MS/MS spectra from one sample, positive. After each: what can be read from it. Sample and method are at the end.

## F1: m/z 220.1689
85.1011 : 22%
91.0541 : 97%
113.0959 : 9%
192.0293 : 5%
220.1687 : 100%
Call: Fragment formulas: 113.0959 C7H13O+, 91.0541 C7H7+, 85.1011 C6H13+. The ion is C14H22NO+. Estimated probability 0.98. Observed at 1033 s.

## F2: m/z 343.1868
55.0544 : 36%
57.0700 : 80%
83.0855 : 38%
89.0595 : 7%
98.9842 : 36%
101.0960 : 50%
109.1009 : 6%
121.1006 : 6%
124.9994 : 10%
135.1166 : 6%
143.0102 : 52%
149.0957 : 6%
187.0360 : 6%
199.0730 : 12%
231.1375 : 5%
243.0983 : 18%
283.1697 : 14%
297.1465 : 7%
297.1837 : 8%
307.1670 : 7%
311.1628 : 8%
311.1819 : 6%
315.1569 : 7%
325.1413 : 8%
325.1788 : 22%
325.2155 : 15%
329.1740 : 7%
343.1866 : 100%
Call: Fragment formulas: 143.0102 C2H8O5P+, 101.0960 C6H13O+, 98.9842 H4O4P+, 83.0855 C6H11+, 57.0700 C4H9+, 55.0544 C4H7+. Ion C14H32O7P+, likely [M+H]+ of C14H31O7P; structure open. Likely class: Organic phosphoric acids and derivatives. Estimated probability 0.91. Observed at 1034 s.
Chance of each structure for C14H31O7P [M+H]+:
bis(2-butoxyethyl) 2-hydroxyethyl phosphate, CCCCOCCOP(=O)(OCCO)OCCOCCCC: 30%
CCCCOCCOCCOP(=O)(O)OCCOCCCC (in silico): 11%
something else: 59%

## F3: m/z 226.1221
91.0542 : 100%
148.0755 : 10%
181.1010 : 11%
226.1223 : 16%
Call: Fragment formulas: 181.1010 C14H13+, 91.0542 C7H7+. The ion is C15H16NO+. Estimated probability 1.00. Observed at 1037 s.

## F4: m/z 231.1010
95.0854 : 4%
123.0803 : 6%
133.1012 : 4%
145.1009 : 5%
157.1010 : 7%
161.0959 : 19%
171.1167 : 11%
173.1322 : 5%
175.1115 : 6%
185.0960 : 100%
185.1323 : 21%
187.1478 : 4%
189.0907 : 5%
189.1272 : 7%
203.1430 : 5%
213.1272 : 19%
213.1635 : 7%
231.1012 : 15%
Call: Assigned ions: 185.0960 C13H13O+, 161.0959 C11H13O+. Ion C14H15O3+, likely [M+H]+ of C14H14O3; structure open. Estimated probability 0.95. Observed at 1039 s.

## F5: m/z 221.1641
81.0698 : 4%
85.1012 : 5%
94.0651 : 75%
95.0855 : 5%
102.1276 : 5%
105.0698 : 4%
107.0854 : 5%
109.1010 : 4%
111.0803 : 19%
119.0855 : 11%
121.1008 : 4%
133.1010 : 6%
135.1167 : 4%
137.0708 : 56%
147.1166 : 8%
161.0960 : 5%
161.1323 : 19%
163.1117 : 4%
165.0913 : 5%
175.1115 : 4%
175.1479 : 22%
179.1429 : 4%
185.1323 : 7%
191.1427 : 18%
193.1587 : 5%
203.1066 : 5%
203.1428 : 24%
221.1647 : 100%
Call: Assigned ions: 137.0708 C7H9N2O+, 94.0651 C6H8N+. Ion C13H21N2O+, likely [M+H]+ of C13H20N2O; structure open. Likely class: Benzene and substituted derivatives. Estimated probability 0.98. Observed at 1041 s.

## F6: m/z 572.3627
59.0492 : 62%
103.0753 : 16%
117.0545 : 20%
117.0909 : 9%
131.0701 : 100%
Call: Fragments: 131.0701 C6H11O3+, 59.0492 C3H7O+. Ion C26H54NO12+, likely [M+NH4]+ of C26H50O12; structure open. Estimated probability 0.98. Observed at 1046 s.

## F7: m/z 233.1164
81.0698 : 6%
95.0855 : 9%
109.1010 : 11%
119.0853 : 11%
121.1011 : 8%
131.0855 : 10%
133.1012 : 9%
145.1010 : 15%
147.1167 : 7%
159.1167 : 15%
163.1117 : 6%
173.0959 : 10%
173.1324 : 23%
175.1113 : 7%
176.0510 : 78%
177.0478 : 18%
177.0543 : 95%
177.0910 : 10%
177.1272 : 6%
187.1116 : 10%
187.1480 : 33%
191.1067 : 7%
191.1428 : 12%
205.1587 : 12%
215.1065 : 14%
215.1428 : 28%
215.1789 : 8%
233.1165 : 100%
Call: Peaks explained: 177.0543 C10H9O3+, 159.1167 C12H15+, 145.1010 C11H13+. The ion is C14H17O3+. Estimated probability 0.99. Observed at 1047 s.

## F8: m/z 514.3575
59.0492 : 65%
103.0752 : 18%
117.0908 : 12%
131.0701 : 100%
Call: Main product ions: 131.0701 C6H11O3+, 103.0752 C5H11O2+, 59.0492 C3H7O+. Ion C24H52NO10+, likely [M+NH4]+ of C24H48O10; structure open. Estimated probability 0.98. Observed at 1049 s.
Chance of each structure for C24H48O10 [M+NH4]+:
CC(O)COC(C)COC(C)COC(C)COC(C)COC(C)COC(C)COC(C)C(=O)O (in silico): 16%
CC(O)COC(C)COC(C)COC(C)C(=O)OC(C)COC(C)COC(C)COC(C)CO: 8%
CC(O)COC(C)COC(C)COC(C)COC(C)COC(C)COC(C)COCCC(=O)O: 4%
something else: 72%

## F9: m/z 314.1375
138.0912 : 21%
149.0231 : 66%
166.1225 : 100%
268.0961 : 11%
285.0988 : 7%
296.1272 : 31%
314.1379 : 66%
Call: Fragment formulas: 296.1272 C18H18NO3+, 166.1225 C10H16NO+, 149.0231 C8H5O3+, 138.0912 C8H12NO+. Putatively 2-[4-(Diethylamino)-2-hydroxybenzoyl]benzoic acid (C18H19NO4, [M+H]+): CCN(CC)c1ccc(C(=O)c2ccccc2C(=O)O)c(O)c1 Regioisomers cannot be ruled out by MS2. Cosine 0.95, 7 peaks. Observed at 1054 s.

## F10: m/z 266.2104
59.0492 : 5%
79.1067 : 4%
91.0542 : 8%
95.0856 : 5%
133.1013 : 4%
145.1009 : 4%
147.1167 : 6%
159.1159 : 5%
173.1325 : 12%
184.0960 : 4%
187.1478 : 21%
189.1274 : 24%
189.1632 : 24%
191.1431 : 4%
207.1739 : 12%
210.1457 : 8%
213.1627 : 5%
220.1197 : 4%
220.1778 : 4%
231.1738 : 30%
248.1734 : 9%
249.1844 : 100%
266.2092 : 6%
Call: Peaks explained: 249.1844 C16H25O2+, 231.1738 C16H23O+, 189.1274 C13H17O+. The ion is C16H28NO2+. Estimated probability 0.97. Observed at 1054 s.

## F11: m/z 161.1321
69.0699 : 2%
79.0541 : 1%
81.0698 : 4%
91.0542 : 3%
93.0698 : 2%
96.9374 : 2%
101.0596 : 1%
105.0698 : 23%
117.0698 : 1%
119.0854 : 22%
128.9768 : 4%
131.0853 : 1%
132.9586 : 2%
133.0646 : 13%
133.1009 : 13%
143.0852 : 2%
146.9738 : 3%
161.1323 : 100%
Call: Fragment formulas: 133.1009 C10H13+, 119.0854 C9H11+, 105.0698 C8H9+, 81.0698 C6H9+. The ion is C12H17+. Estimated probability 1.00. Observed at 1064 s.
Chance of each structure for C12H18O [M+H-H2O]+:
1-ethenyl-2-methyl-5-prop-1-en-2-ylcyclohex-2-en-1-ol, C=CC1(O)CC(C(=C)C)CC=C1C: 6%
3-(6,6-dimethyl-2-bicyclo[3.1.1]hept-2-enyl)prop-2-en-1-ol, CC1(C)C2CC=C(C=CCO)C1C2: 4%
something else: 90%

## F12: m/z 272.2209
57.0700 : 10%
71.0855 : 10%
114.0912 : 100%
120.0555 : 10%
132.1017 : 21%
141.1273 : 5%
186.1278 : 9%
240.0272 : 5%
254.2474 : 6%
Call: Fragment formulas: 132.1017 C6H14NO2+, 114.0912 C6H12NO+, 71.0855 C5H11+. Ion C15H30NO3+, likely [M+H]+ of C15H29NO3; structure open. Likely class: Fatty Acyls. Estimated probability 0.96. Observed at 1065 s.
Chance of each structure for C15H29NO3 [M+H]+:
6-(7-methyloctanoylamino)hexanoic acid, CC(C)CCCCCC(=O)NCCCCCC(=O)O: 10%
something else: 90%

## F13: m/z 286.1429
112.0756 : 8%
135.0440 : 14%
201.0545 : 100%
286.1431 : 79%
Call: Neutral losses: C5H11N (piperidine) to 201.0545. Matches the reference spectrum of Piperine. Formula C17H19NO3, ion [M+H]+, structure O=C(C=CC=Cc1ccc2c(c1)OCO2)N1CCCCC1. Regioisomers cannot be ruled out by MS2. Class: Alkaloids and derivatives. Observed at 1068 s.

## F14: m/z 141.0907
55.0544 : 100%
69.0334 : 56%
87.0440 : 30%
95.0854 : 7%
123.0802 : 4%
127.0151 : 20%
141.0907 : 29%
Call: Main product ions: 69.0334 C4H5O+, 55.0544 C4H7+. The ion is C8H13O2+. Estimated probability 1.00. Observed at 1071 s.

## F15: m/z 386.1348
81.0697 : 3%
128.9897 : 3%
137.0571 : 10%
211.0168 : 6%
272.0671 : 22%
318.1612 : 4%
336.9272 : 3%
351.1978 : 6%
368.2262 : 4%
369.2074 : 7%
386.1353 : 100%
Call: Ion C22H21NNaO4+, likely [M+Na]+ of C22H21NO4; structure open. Likely class: Benzene and substituted derivatives. Another ion of the same compound would help confirm this. Estimated probability 0.90. Observed at 1072 s.

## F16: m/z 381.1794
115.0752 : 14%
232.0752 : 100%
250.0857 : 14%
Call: Peaks explained: 250.0857 C16H12NO2+, 232.0752 C16H10NO+, 115.0752 C6H11O2+. Ion C22H25N2O4+, likely [M+NH4]+ of C22H21NO4; structure open. Likely class: Benzene and substituted derivatives. Estimated probability 0.99. Observed at 1072 s.
Chance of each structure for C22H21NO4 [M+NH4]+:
CCC(COC(=O)C(C#N)=C(c1ccccc1)c1ccccc1)CC(=O)O: 35%
N#CC(C(=O)OCCCCCC(=O)O)=C(c1ccccc1)c1ccccc1 (in silico): 13%
something else: 52%

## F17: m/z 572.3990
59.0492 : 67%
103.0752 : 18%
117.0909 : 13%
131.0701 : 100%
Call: Peaks explained: 131.0701 C6H11O3+, 117.0909 C6H13O2+, 103.0752 C5H11O2+, 59.0492 C3H7O+. Ion C27H58NO11+, likely [M+NH4]+ of C27H54O11; structure open. Estimated probability 0.99. Observed at 1074 s.
Chance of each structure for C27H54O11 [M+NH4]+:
CC(O)COC(C)COC(C)COC(C)COC(C)COC(C)COC(C)COC(C)COC(C)C(=O)O (in silico): 10%
CC(O)COC(C)COC(C)COC(C)C(=O)OC(C)COC(C)COC(C)COC(C)COC(C)CO: 8%
CC(O)COC(C)COC(C)COC(C)COC(C)COC(C)COC(C)COC(C)COCCC(=O)O: 7%
something else: 75%

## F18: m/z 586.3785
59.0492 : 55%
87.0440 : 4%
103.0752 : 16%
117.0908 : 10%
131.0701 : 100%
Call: Fragment formulas: 131.0701 C6H11O3+, 59.0492 C3H7O+. Ion C27H56NO12+, likely [M+NH4]+ of C27H52O12; structure open. Estimated probability 0.96. Observed at 1074 s.

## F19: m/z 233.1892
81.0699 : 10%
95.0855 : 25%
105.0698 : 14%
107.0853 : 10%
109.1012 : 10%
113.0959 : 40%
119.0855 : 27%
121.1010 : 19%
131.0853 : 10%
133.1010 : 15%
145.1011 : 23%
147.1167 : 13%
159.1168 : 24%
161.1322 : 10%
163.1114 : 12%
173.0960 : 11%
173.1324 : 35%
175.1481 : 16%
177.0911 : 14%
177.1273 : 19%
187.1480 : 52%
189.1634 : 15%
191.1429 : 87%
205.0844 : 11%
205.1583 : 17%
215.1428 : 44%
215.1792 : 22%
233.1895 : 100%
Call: Fragments: 191.1429 C13H19O+, 187.1480 C14H19+. The ion is C16H25O+. Estimated probability 1.00. Observed at 1075 s.

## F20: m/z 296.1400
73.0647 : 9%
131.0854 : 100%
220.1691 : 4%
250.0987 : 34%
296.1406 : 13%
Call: Assigned ions: 250.0987 C14H17ClNO+, 131.0854 C10H11+, 73.0647 C4H9O+. C16H22ClNO2, seen as [M+H]+. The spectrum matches Pethoxamid, CCOCCN(C(=O)CCl)C(=C(C)C)c1ccccc1 (MSI level 2). Belongs to Benzenoids / Benzene and substituted derivatives. Observed at 1076 s.

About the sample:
Mass spectrometer: Q Exactive HF
Method: LC-HRMS Q Exactive HF, positive mode
Extract: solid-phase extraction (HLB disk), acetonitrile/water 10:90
Material: river surface water
Setting: river, Luxembourg monitoring
Data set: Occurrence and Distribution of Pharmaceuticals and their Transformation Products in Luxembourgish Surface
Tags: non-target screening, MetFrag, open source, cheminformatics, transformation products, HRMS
